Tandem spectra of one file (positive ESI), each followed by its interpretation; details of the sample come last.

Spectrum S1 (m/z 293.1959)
143.107:999[C8H15O2+] 83.086:782[C6H11+] 111.081:588[C7H11O+] 133.086:312[C6H13O3+] 89.060:283[C4H9O2+] 233.116:276 173.096:264 187.112:261 275.128:259 215.107:250 159.117:231[C12H15+] 145.102:230[C11H13+] 275.164:203 247.132:198 229.122:195 109.065:183[C7H9O+] 159.081:175[C11H11O+] 119.086:169[C9H11+] 107.086:165[C8H11+] 173.133:163[C13H17+] 219.102:161 133.101:160[C10H13+] 201.128:160 131.086:157[C10H11+] 191.107:154[C12H15O2+] 95.086:152[C7H11+] 219.138:145 161.097:140[C11H13O+]
Call: Likely formula C14H28O6 ([M+H]+, ion C14H29O6+). Estimated probability 0.98. Retention time: 6.6 min.
Structure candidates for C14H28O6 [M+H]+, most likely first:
- COC(=O)CCCCCCOCCOCCOCCO (in silico), p=10%
- something else, p=90%

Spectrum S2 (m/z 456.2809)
117.055:999[C5H9O3+] 161.081:111[C7H13O4+] 155.107:103[C9H15O2+] 421.190:23
Call: Likely formula C20H38O10 ([M+NH4]+, ion C20H42NO10+). Estimated probability 0.96. Retention time: 6.6 min.
Structure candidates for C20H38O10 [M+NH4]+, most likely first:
- C=CCOCCOCCOCCOCCOCCOCCOCCOCC(=O)OC, p=9%
- COC(=O)COCCOCCOCCOCCOCCOCCOC1CCCCO1, p=7%
- something else, p=84%

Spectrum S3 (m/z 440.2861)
89.060:999[C4H9O2+] 141.091:833[C8H13O2+] 133.086:634[C6H13O3+] 99.081:537[C6H11O+] 283.175:428[C12H27O7+] 177.112:216[C8H17O4+] 405.197:207 153.091:196[C9H13O2+] 81.070:146[C6H9+] 171.102:136[C9H15O3+] 109.065:135[C7H9O+] 440.292:132 387.183:131 87.044:128[C4H7O2+] 405.152:115 327.159:113 359.187:103 345.170:97 423.154:96 345.133:93 341.175:90 359.150:88 107.049:87[C7H7O+] 373.168:87 377.157:85 377.202:78 391.184:76 423.204:73
Call: Likely formula C20H38O9 ([M+NH4]+, ion C20H42NO9+). Estimated probability 0.97. Retention time: 6.6 min.

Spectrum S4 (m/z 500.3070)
117.055:999[C5H9O3+] 161.081:118[C7H13O4+] 155.107:104[C9H15O2+]
Call: Likely formula C22H42O11 ([M+NH4]+, ion C22H46NO11+). Estimated probability 0.95. Retention time: 6.7 min.
Structure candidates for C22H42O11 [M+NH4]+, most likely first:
- C=CCOCCOCCOCCOCCOCCOCCOCCOCCOCC(=O)OC, p=5%
- COC(=O)COCCOCCOCCOCCOCCOCCOCCOC1CCCCO1, p=5%
- something else, p=90%

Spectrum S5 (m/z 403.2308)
403.232:999[C18H36NaO8+ (precursor)] 213.110:311[C9H18NaO4+] 385.162:21 242.978:20 107.086:19[C8H11+] 105.070:14[C8H9+] 357.171:14 109.065:14[C7H9O+] 121.065:13[C8H9O+] 131.086:13[C10H11+] 297.151:13 123.081:13[C8H11O+] 385.205:13 95.086:12[C7H11+] 133.101:12[C10H13+] 145.101:12 339.161:12 325.143:11 95.049:11 119.086:11 121.101:11 157.102:11 177.092:11 173.097:11 109.101:11 81.070:11 135.081:10 209.134:10
Call: Composition C18H36NaO8+; not identified further. This ion alone may not settle the call. Estimated probability 0.96. Retention time: 6.9 min.

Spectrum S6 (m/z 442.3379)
89.060:999[C4H9O2+] 117.091:913[C6H13O2+] 133.086:582[C6H13O3+] 143.107:417[C8H15O2+] 175.133:379[C9H19O3+] 155.107:316[C9H15O2+] 83.086:306[C6H11+] 111.081:300[C7H11O+] 177.112:263[C8H17O4+] 393.248:191 233.175:110[C12H25O4+] 129.091:99[C7H13O2+] 425.314:86 115.075:78[C6H11O2+] 99.044:75[C5H7O2+] 87.044:69[C4H7O2+] 407.164:62 283.173:55 347.148:49 393.154:48 251.186:45[C12H27O5+] 361.164:42 375.141:42 329.137:40 379.176:39 99.080:37 101.096:34 425.181:32
Call: Likely formula C21H44O8 ([M+NH4]+, ion C21H48NO8+). Estimated probability 0.98. Retention time: 7.0 min.

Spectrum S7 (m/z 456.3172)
183.138:999[C11H19O2+] 117.055:653[C5H9O3+] 89.060:372[C4H9O2+] 99.044:320[C5H7O2+] 133.086:238[C6H13O3+] 139.112:230[C9H15O+] 421.279:180 121.101:98[C9H13+] 161.081:87[C7H13O4+] 177.113:86[C8H17O4+] 87.044:62[C4H7O2+] 81.070:59[C6H9+] 97.101:57[C7H13+] 283.175:56[C12H27O7+] 421.189:56 93.070:55[C7H9+] 157.123:55[C9H17O2+] 407.172:42 361.164:38 95.086:38 389.161:37 403.171:37 155.107:35 375.182:34 343.154:34 103.039:31 97.065:30 111.081:30
Call: Likely formula C21H42O9 ([M+NH4]+, ion C21H46NO9+). Likely class: Fatty Acyls. Estimated probability 0.93. Retention time: 7.1 min.

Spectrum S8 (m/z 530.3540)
89.060:999[C4H9O2+] 143.107:933[C8H15O2+] 155.107:724[C9H15O2+] 133.086:719[C6H13O3+] 117.055:658[C5H9O3+] 111.081:446[C7H11O+] 83.086:422[C6H11+] 87.044:370[C4H7O2+] 99.044:300[C5H7O2+] 177.112:206[C8H17O4+] 131.071:163[C6H11O3+] 481.302:148[C23H45O10+ (loss of CH7NO)] 129.091:122[C7H13O2+] 99.081:106[C6H11O+] 161.081:90[C7H13O4+] 115.076:76[C6H11O2+] 447.347:75 127.076:67[C7H11O2+] 109.065:60[C7H9O+] 217.144:59[C11H21O4+] 81.070:53[C6H9+] 175.097:52[C8H15O4+] 93.070:48[C7H9+] 481.198:47 153.091:46[C9H13O2+] 103.075:45[C5H11O2+] 161.096:44[C11H13O+] 107.086:39
Call: Likely formula C24H48O11 ([M+NH4]+, ion C24H52NO11+). Estimated probability 0.96. Retention time: 7.1 min.

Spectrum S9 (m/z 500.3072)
117.055:999[C5H9O3+] 183.138:380[C11H19O2+] 89.060:164[C4H9O2+] 99.044:135[C5H7O2+] 133.086:120[C6H13O3+] 161.081:105[C7H13O4+] 139.112:84[C9H15O+] 465.306:61 121.101:42[C9H13+] 87.044:40 81.070:38 103.039:37 93.070:30 177.113:28 143.107:27 95.086:24 155.107:22 447.204:21 97.101:21
Call: Likely formula C22H42O11 ([M+NH4]+, ion C22H46NO11+). Estimated probability 0.90. Retention time: 7.1 min.

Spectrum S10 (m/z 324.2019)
117.055:999[C5H9O3+] 129.091:739[C7H13O2+] 161.081:287[C7H13O4+] 141.091:123[C8H13O2+] 97.065:106[C6H9O+] 307.153:65 275.151:61 101.060:44[C5H9O2+] 289.143:31 233.118:27 306.214:24 261.148:23 138.128:23
Call: Likely formula C14H26O7 ([M+NH4]+, ion C14H30NO7+). Estimated probability 0.97. Retention time: 7.2 min.

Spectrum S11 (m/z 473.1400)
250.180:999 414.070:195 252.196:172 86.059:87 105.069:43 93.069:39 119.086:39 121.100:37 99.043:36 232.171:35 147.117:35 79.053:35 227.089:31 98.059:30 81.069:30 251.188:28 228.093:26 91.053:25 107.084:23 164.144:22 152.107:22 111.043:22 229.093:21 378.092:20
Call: No annotation. Retention time: 7.2 min.

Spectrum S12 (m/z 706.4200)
117.055:999[C5H9O3+] 87.044:494[C4H7O2+] 89.060:307[C4H9O2+] 131.070:287[C6H11O3+] 133.086:183[C6H13O3+] 143.107:175[C8H15O2+] 99.044:173[C5H7O2+] 99.081:109[C6H11O+] 161.081:107[C7H13O4+] 115.076:89[C6H11O2+] 177.112:70[C8H17O4+] 83.086:67[C6H11+] 175.097:66[C8H15O4+] 81.070:32 247.097:22 103.076:21 95.049:21 153.056:20
Call: Likely formula C31H60O16 ([M+NH4]+, ion C31H64NO16+). Estimated probability 0.98. Retention time: 7.4 min.
Structure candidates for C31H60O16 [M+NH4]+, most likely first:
- CCOC(=O)CCOCCOCCOCCOCCOCCOCCOCCOCCOCCOCCOCCOCCC(=O)OC, p=12%
- C=COCCOCCOCCOCCOCCOCCOCCOCCOCCOCCOCCOCCOCCOCCC(=O)O (in silico), p=5%
- something else, p=83%

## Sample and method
Source given for the study: environmental samples
Acquired on: Q Exactive
Preparation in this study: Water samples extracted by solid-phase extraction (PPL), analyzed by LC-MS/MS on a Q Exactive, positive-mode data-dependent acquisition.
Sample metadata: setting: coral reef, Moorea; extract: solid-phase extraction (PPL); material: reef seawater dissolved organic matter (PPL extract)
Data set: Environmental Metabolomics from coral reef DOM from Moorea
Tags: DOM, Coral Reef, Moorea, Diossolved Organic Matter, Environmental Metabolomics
